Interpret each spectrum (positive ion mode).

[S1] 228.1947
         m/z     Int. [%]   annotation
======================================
     81.0704           53      C6H9+
     83.0860           47     C6H11+
     93.0713           16
     95.0859          100     C7H11+
     96.0899            8
     97.1024           27
    105.0711            7      C8H9+
    109.1015           90     C8H13+
    111.0815            9    C7H11O+
    119.0868            9     C9H11+
    121.1020            8     C9H13+
    123.0817            9
    123.1182           17
    133.1027           26
    137.0969           16
    147.1184           20
    148.0888           17
    149.1338            8
    175.1481           84 C13H19+ (2 H2O + NH3 lost)
    176.1530            8
    193.1584           33 C13H21O+ (H2O + NH3 lost)
    212.0669            7
The ion is C13H26NO2+. Likely class: Fatty Acyls. Estimated probability 1.00. Retention time: 234 s.

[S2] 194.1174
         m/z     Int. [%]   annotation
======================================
     89.0602            5
    107.0493            4 C7H7O+ (C4H9NO lost)
    109.9588            3
    113.9650            3
    131.9754            3
    135.0440           59 C8H7O2+ (C3H9N lost)
    136.0473            5
    149.1345            2
    149.9632            2
    194.1173          100 C11H16NO2+ precursor
The ion is C11H16NO2+. Estimated probability 0.99. Retention time: 254 s.

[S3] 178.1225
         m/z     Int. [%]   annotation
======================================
     88.0229            3
     91.0546           17 C7H7+ (C4H9NO lost)
     92.0587            1
     97.9923            1
    119.0493           55 C8H7O+ (C3H9N lost)
    120.0541            6
    121.0664            3
    133.1019            2
    147.0440            8
    149.0250            5
    150.0268            5
    155.9760            1
    161.0593            4
    172.9542            3
    178.1225          100 C11H16NO+ precursor
The ion is C11H16NO+. Estimated probability 1.00. Retention time: 266 s.

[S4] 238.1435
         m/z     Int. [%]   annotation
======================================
     81.0708            3
     84.9606            6
     89.0600           17
     89.0852            2
     95.0503            3
     95.0868            9
    105.0283            3
    105.0338           16     C7H5O+
    109.0657            5     C7H9O+
    109.1022            3
    123.0814            4    C8H11O+
    127.0391           17    C6H7O3+
    135.1174            3
    137.0972            8    C9H13O+
    163.0754           17 C10H11O2+ (C3H9NO lost)
    178.1224          100 C11H16NO+ (C2H4O2 lost)
    179.1112            3
    179.1285           15
    195.1247            4
    203.1085            2
    221.1192            3
    238.1432           87 C13H20NO3+ precursor
The ion is C13H20NO3+. Estimated probability 1.00. Retention time: 251 s.

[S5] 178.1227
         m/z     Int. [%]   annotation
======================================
     88.0222            5
     91.0546           19 C7H7+ (C4H9NO lost)
     97.9924            1
    105.0708            2
    119.0493           53 C8H7O+ (C3H9N lost)
    120.0527            5
    121.0660            2 C8H9O+ (C3H7N lost)
    133.0663            2
    133.1020            1
    147.0439            9
    155.9756            2
    161.0618            5
    172.9547            4
    178.1225          100 C11H16NO+ precursor
The ion is C11H16NO+. Estimated probability 1.00. Retention time: 230 s.

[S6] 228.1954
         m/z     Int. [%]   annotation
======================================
     81.0704           38      C6H9+
     83.0861           37     C6H11+
     93.0702           13      C7H9+
     95.0859          100     C7H11+
     96.0893            9
     97.0651            9     C6H9O+
     97.1015           23     C7H13+
    109.1014           60     C8H13+
    110.1046            9
    111.0806           12    C7H11O+
    119.0858           13     C9H11+
    123.1169            6     C9H15+
    133.1012           21 C10H13+ (C3H13NO2 lost)
    137.0961            8
    147.1169           11 C11H15+ (C2H11NO2 lost)
    149.1326            8 C11H17+ (C2H9NO2 lost)
    151.1479           11 C11H19+ (C2H7NO2 lost)
    175.1480           57 C13H19+ (2 H2O + NH3 lost)
    176.1517           11
    193.1585           27 C13H21O+ (H2O + NH3 lost)
    211.1692            8 C13H23O2+ (NH3 lost)
    228.1965           16 C13H26NO2+ precursor
The ion is C13H26NO2+. Estimated probability 1.00. Retention time: 244 s.

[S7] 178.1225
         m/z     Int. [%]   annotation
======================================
     88.0228            3
     91.0547           15 C7H7+ (C4H9NO lost)
     97.9925            1
    119.0493           52 C8H7O+ (C3H9N lost)
    120.0527            6
    121.0659            2 C8H9O+ (C3H7N lost)
    133.0655            1
    147.0439            7
    155.9759            1
    161.0594            4
    172.9546            3
    178.1224          100 C11H16NO+ precursor
The ion is C11H16NO+. Estimated probability 1.00. Retention time: 246 s.

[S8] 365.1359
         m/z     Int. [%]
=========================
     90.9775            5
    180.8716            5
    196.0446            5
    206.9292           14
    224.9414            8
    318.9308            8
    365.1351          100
No annotation. Retention time: 271 s.

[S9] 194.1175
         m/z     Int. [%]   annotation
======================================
     89.0602            7
     93.0713            2
     95.0867            2
    107.0497            4 C7H7O+ (C4H9NO lost)
    109.9599            3
    113.9638            4
    131.9753            2
    133.0868            2
    135.0440           60 C8H7O2+ (C3H9N lost)
    136.0473            6
    194.1174          100 C11H16NO2+ precursor
The ion is C11H16NO2+. Estimated probability 0.99. Retention time: 249 s.

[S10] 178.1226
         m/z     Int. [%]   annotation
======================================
     88.0221            4
     91.0547           16 C7H7+ (C4H9NO lost)
     92.0585            2
     97.9919            2
    105.0707            2
    109.1026            1
    119.0493           52 C8H7O+ (C3H9N lost)
    120.0540            4
    121.0657            1
    147.0440            6
    155.9761            2
    161.0619            3
    172.9542            2
    178.1224          100 C11H16NO+ precursor
The ion is C11H16NO+. Estimated probability 1.00. Retention time: 272 s.

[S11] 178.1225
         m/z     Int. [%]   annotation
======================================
     88.0230            3
     91.0546           14 C7H7+ (C4H9NO lost)
     98.9852            1
    116.0030            1
    119.0493           45 C8H7O+ (C3H9N lost)
    120.0541            4
    121.0661            1
    133.0661            2
    133.1025            1
    147.0443            6
    155.9756            2
    161.0596            4
    172.9544            3
    178.1224          100 C11H16NO+ precursor
The ion is C11H16NO+. Estimated probability 1.00. Retention time: 251 s.

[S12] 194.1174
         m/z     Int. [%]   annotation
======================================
     89.0602            6
     93.0712            2
    107.0495            4 C7H7O+ (C4H9NO lost)
    109.9600            2
    113.9638            4
    131.9756            2
    135.0440           57 C8H7O2+ (C3H9N lost)
    136.0474            5
    137.0610            3
    194.1174          100 C11H16NO2+ precursor
The ion is C11H16NO2+. Estimated probability 0.99. Retention time: 276 s.

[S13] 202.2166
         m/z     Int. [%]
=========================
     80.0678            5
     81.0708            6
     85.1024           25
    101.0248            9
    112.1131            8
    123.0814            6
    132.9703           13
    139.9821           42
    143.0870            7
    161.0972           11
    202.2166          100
No annotation. Retention time: 272 s.

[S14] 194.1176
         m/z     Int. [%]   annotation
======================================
     89.0602            7
     93.0709            1
    107.0495            5 C7H7O+ (C4H9NO lost)
    109.9600            3
    113.9640            5
    131.9759            3
    133.0869            2
    135.0440           58 C8H7O2+ (C3H9N lost)
    135.0822            2
    136.0473            6
    149.9632            2
    194.1174          100 C11H16NO2+ precursor
The ion is C11H16NO2+. Estimated probability 0.99. Retention time: 233 s.

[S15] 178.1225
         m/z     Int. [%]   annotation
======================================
     88.0229            3
     91.0546           18 C7H7+ (C4H9NO lost)
     97.9926            2
    105.0709            1
    119.0493           53 C8H7O+ (C3H9N lost)
    120.0539            5
    133.0660            1
    133.1024            1
    147.0438            6
    155.9763            2
    161.0614            4
    172.9543            3
    178.1224          100 C11H16NO+ precursor
The ion is C11H16NO+. Estimated probability 1.00. Retention time: 256 s.

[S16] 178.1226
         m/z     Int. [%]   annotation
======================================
     88.0228            4
     91.0547           15 C7H7+ (C4H9NO lost)
     97.9927            3
     98.9854            1
    105.0709            1
    116.0032            2
    119.0493           53 C8H7O+ (C3H9N lost)
    120.0527            6
    147.0441            7
    155.9763            2
    161.0616            3
    172.9541            4
    178.1225          100 C11H16NO+ precursor
The ion is C11H16NO+. Estimated probability 1.00. Retention time: 235 s.

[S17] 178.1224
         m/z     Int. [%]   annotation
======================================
     88.0229            3
     91.0547           16 C7H7+ (C4H9NO lost)
     97.9925            2
    116.0032            2
    119.0493           50 C8H7O+ (C3H9N lost)
    120.0540            4
    121.0658            2 C8H9O+ (C3H7N lost)
    133.0660            1
    133.1024            1
    147.0439            7
    149.0249            2
    150.0285            1
    161.0599            4
    172.9543            4
    178.1225          100 C11H16NO+ precursor
The ion is C11H16NO+. Estimated probability 1.00. Retention time: 261 s.

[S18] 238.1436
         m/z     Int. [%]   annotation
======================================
     89.0611            4
    105.0337            7     C7H5O+
    109.0653            5     C7H9O+
    133.0874            3
    136.1136            4
    137.0975            4
    163.0752            7 C10H11O2+ (C3H9NO lost)
    178.1225          100 C11H16NO+ (C2H4O2 lost)
    179.1259           14
    238.1435           83 C13H20NO3+ precursor
The ion is C13H20NO3+. Estimated probability 1.00. Retention time: 240 s.

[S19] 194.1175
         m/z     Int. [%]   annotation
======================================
     89.0602            6
     93.0714            2
    107.0495            5 C7H7O+ (C4H9NO lost)
    109.9601            3
    113.9638            4
    131.9757            2
    133.0875            2
    135.0441           58 C8H7O2+ (C3H9N lost)
    135.0819            2
    135.1171            1
    136.0490            5
    194.1174          100 C11H16NO2+ precursor
The ion is C11H16NO2+. Estimated probability 0.99. Retention time: 244 s.

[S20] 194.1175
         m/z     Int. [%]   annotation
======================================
     89.0602            5
    107.0506            5
    109.9601            2
    113.9640            3
    131.9754            1
    135.0440           61 C8H7O2+ (C3H9N lost)
    136.0491            5
    194.1174          100 C11H16NO2+ precursor
The ion is C11H16NO2+. Estimated probability 0.99. Retention time: 270 s.

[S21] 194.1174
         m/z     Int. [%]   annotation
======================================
     89.0602            5
     93.0708            1
    107.0493            5 C7H7O+ (C4H9NO lost)
    109.9598            2
    113.9638            4
    135.0440           57 C8H7O2+ (C3H9N lost)
    136.0475            5
    194.1173          100 C11H16NO2+ precursor
The ion is C11H16NO2+. Estimated probability 0.99. Retention time: 259 s.

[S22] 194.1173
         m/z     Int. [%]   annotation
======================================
     81.0708            1
     89.0603            5
    107.0495            5 C7H7O+ (C4H9NO lost)
    107.0868            2
    109.9601            2
    113.9638            3
    135.0440           57 C8H7O2+ (C3H9N lost)
    136.0475            7
    194.1174          100 C11H16NO2+ precursor
The ion is C11H16NO2+. Estimated probability 0.99. Retention time: 265 s.

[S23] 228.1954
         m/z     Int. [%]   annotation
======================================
     81.0704           45      C6H9+
     83.0860           39     C6H11+
     93.0704           15      C7H9+
     95.0859          100     C7H11+
     96.0895           11
     97.0652           11     C6H9O+
     97.1016           29     C7H13+
    107.0868            8
    109.1015           63     C8H13+
    110.1059            9
    111.0807           11    C7H11O+
    119.0871           21
    123.1185           11
    133.1012           21 C10H13+ (C3H13NO2 lost)
    137.0976            9
    147.1167           14 C11H15+ (C2H11NO2 lost)
    151.1483           13 C11H19+ (C2H7NO2 lost)
    175.1481           62 C13H19+ (2 H2O + NH3 lost)
    176.1512           14
    193.1586           30 C13H21O+ (H2O + NH3 lost)
    211.1719            9
    228.1976           12 C13H26NO2+ precursor
The ion is C13H26NO2+. Likely class: Fatty Acyls. Estimated probability 1.00. Retention time: 250 s.

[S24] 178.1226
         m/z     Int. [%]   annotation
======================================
     88.0222            4
     91.0546           15 C7H7+ (C4H9NO lost)
     97.9922            1
    105.0712            1
    116.0025            2
    119.0493           49 C8H7O+ (C3H9N lost)
    120.0525            4
    121.0661            2
    133.0658            1
    147.0438            7
    155.9768            2
    161.0617            4
    172.9533            2
    175.0302            1
    178.1225          100 C11H16NO+ precursor
The ion is C11H16NO+. Estimated probability 1.00. Retention time: 240 s.

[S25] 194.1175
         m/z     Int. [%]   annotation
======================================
     81.0710            2
     89.0601            6
     93.0711            2
    107.0493            5 C7H7O+ (C4H9NO lost)
    109.9600            3
    113.9641            4
    131.9758            2
    133.0874            2
    135.0440           60 C8H7O2+ (C3H9N lost)
    136.0474            6
    194.1173          100 C11H16NO2+ precursor
The ion is C11H16NO2+. Estimated probability 0.99. Retention time: 238 s.

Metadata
Instrument: Q Exactive
Study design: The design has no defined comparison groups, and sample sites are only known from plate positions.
Sample: method: Q Exactive, data-dependent MS/MS; run type: blank
Dataset: Wide MS Course Human Habitat Group 1
